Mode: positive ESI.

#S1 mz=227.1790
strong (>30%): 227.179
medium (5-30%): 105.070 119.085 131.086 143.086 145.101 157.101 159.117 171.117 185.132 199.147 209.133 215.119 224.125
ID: Composition C17H23+; not identified further. Confidence 1.00. RT = 4.5 min.
Peaks:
105.070 = C8H9+ loss of C9H14
119.085 = C9H11+ loss of C8H12
131.086 = C10H11+ loss of C7H12
143.086 = C11H11+ loss of C6H12
145.101 = C11H13+ loss of C6H10
157.101 = C12H13+ loss of C5H10
159.117 = C12H15+ loss of C5H8
171.117 = C13H15+ loss of C4H8
185.132 = C14H17+ loss of C3H6
199.147 = C15H19+ loss of C2H4
227.179 = C17H23+ precursor

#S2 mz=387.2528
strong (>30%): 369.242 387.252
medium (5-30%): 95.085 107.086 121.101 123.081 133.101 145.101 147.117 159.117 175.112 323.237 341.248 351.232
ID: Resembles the [M+H-2H2O]+ spectrum of Muricholic acid (CC(CCC(=O)O)C1CCC2C3C(O)C(O)C4CC(O)CCC4(C)C3CCC12C, m/z 373.2737); the precursor differs by +O -H2. That gives C24H35O4+. The link is tentative. RT = 4.8 min.
Peaks:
95.085 = C7H11+
107.086 = C8H11+
121.101 = C9H13+
123.081 = C8H11O+
133.101 = C10H13+
145.101 = C11H13+
147.117 = C11H15+
159.117 = C12H15+
175.112 = C12H15O+
351.232 = C24H31O2+ loss of 2 H2O
369.242 = C24H33O3+ loss of H2O
387.252 = C24H35O4+ precursor

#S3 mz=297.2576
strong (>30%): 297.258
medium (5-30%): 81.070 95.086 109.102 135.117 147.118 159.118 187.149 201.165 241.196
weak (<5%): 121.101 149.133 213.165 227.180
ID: Composition C22H33+; not identified further. Confidence 0.94. RT = 5.8 min.
Peaks:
81.070 = C6H9+
95.086 = C7H11+
109.102 = C8H13+ loss of C14H20
121.101 = C9H13+ loss of C13H20
135.117 = C10H15+ loss of C12H18
147.118 = C11H15+ loss of C11H18
149.133 = C11H17+ loss of C11H16
159.118 = C12H15+ loss of C10H18
187.149 = C14H19+ loss of C8H14
201.165 = C15H21+ loss of C7H12
227.180 = C17H23+ loss of C5H10
241.196 = C18H25+ loss of C4H8
297.258 = C22H33+ precursor

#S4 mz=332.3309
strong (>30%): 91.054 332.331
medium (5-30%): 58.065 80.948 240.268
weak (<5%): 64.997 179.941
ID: Composition C23H42N+; not identified further. Class: Benzene and substituted derivatives. Confidence 1.00. RT = 7.1 min.
Peaks:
58.065 = C3H8N+
91.054 = C7H7+
240.268 = C16H34N+ loss of C7H8
332.331 = C23H42N+ precursor

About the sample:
Organism: Rattus norvegicus
MS platform: Q Exactive
Study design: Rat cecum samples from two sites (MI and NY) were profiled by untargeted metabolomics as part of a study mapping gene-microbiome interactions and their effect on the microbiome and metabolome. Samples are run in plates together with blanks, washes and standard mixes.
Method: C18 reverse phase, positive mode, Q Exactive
Extract: 50% MeOH
Setting: site MI
Material: cecum
Project: CMI - SEED - Cecum Metabolomics
Repository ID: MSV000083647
